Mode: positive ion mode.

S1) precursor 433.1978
{"peakList": [[89.060, 170, "C4H9O2+"], [101.024, 218, "C4H5O3+"], [166.087, 665, "C9H12NO2+"], [180.102, 332, "C10H14NO2+"], [206.082, 172, "C11H12NO3+"], [220.097, 180, "C12H14NO3+"], [248.092, 232, "C13H14NO4+"], [266.103, 1000, "C13H16NO5+"], [294.097, 552, "C14H16NO6+"], [433.197, 213, "C22H29N2O7+ (precursor)"]]}
Interpretation: The ion is C22H29N2O7+. (p = 0.98). Retention time: 217 s.

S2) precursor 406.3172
{"peakList": [[81.034, 182, "C5H5O+"], [81.070, 179, "C6H9+"], [121.065, 149, "C8H9O+"], [193.123, 148, "C12H17O2+"], [195.139, 1000, "C12H19O2+"], [196.142, 135], [203.144, 131, "C14H19O+"], [255.160, 127], [317.248, 241, "C21H33O2+ (H11NO4 lost)"], [353.249, 110]]}
Interpretation: Ion C21H44NO6+, likely [M+NH4]+ of C21H40O6; structure open. (p = 0.90). Retention time: 218 s.

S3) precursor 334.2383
{"peakList": [[81.034, 79, "C5H5O+"], [81.070, 86, "C6H9+"], [93.070, 82, "C7H9+"], [95.086, 72, "C7H11+"], [137.060, 84, "C8H9O2+"], [138.092, 355, "C8H12NO+"], [164.071, 502, "C9H10NO2+"], [208.097, 550, "C11H14NO3+"], [210.113, 147, "C11H16NO3+"], [334.238, 1000, "C20H32NO3+ (precursor)"]]}
Interpretation: The ion is C20H32NO3+. (p = 0.95). Retention time: 218 s.

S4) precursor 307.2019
{"peakList": [[83.086, 38], [122.097, 341, "C8H12N+"], [123.100, 30], [126.092, 68, "C7H12NO+"], [164.107, 106, "C10H14NO+"], [182.118, 1000, "C10H16NO2+"], [183.121, 116], [247.181, 187, "C15H23N2O+ (C2H4O2 lost)"], [248.184, 34], [307.202, 110, "C17H27N2O3+ (precursor)"]]}
Interpretation: Ion formula probably C17H27N2O3+. (p = 0.51). Retention time: 220 s.

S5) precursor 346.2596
{"peakList": [[81.070, 446, "C6H9+"], [107.086, 419, "C8H11+"], [109.101, 484, "C8H13+"], [155.107, 647, "C9H15O2+"], [173.118, 680, "C9H17O3+"], [195.139, 335], [226.123, 483], [244.134, 426], [275.201, 1000, "C18H27O2+ (H9NO3 lost)"], [293.211, 399, "C18H29O3+ (2 H2O + NH3 lost)"]]}
Interpretation: Ion C18H36NO5+, likely [M+NH4]+ of C18H32O5; structure open. Class: Fatty Acyls. (p = 0.96). Retention time: 222 s.

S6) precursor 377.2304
{"peakList": [[81.070, 23, "C6H9+"], [95.086, 19, "C7H11+"], [139.037, 114, "C5H8NaO3+"], [194.118, 28], [261.183, 241, "C15H26NaO2+"], [262.186, 44], [263.199, 34, "C15H28NaO2+"], [359.220, 51, "C20H32NaO4+ (H2O lost)"], [361.235, 29], [377.230, 1000, "C20H34NaO5+ (precursor)"]]}
Interpretation: Ion C20H34NaO5+, likely [M+Na]+ of C20H34O5; structure open. (p = 0.92). Retention time: 222 s.

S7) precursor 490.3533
{"peakList": [[70.066, 215, "C4H8N+"], [121.065, 170, "C8H9O+"], [161.133, 361, "C12H17+"], [255.211, 312, "C19H27+"], [273.222, 654, "C19H29O+"], [383.295, 301, "C26H39O2+"], [412.321, 241, "C27H42NO2+ (C2H6O3 lost)"], [430.332, 1000, "C27H44NO3+ (C2H4O2 lost)"], [431.335, 302], [490.353, 514, "C29H48NO5+ (precursor)"]]}
Interpretation: The ion is C29H48NO5+. Class: Steroids and steroid derivatives. (p = 1.00). Retention time: 226 s.

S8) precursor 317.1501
{"peakList": [[194.118, 242, "C11H16NO2+"], [201.055, 377, "C12H9O3+"], [229.134, 1000, "C14H17N2O+ (C3H4O3 lost)"], [230.137, 153], [257.129, 503, "C15H17N2O2+ (C2H4O2 lost)"], [263.165, 139], [271.144, 494, "C16H19N2O2+ (CH2O2 lost)"], [289.155, 553, "C16H21N2O3+ (CO lost)"], [299.139, 353, "C17H19N2O3+ (H2O lost)"], [317.150, 239, "C17H21N2O4+ (precursor)"]]}
Interpretation: Ion C17H21N2O4+, likely [M+H]+ of C17H20N2O4; structure open. Class: Tetrapyrroles and derivatives. (p = 0.81). Retention time: 226 s.
Possible structures for C17H20N2O4 [M+H]+ (probability): CCC1=C(C)C(=O)NC1=Cc1[nH]c(C=O)c(CCC(=O)O)c1C (in silico), p=11%; CCC1=C(C)C(=Cc2[nH]c(C=O)c(CCC(=O)O)c2C)NC1=O (in silico), p=5%; other, p=84%

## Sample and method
Sample origin: Homo sapiens
Mass spectrometer: Q Exactive
Study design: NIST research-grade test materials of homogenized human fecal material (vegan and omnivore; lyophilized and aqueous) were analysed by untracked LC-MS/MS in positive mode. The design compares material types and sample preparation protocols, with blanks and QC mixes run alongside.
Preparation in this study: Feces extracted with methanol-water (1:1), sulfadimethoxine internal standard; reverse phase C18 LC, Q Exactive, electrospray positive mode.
This injection: method: Q Exactive, C18 reverse phase, positive mode; material form: lyophilized; treatment: vegan diet; material: feces; extract: methanol-water (1:1)
Project: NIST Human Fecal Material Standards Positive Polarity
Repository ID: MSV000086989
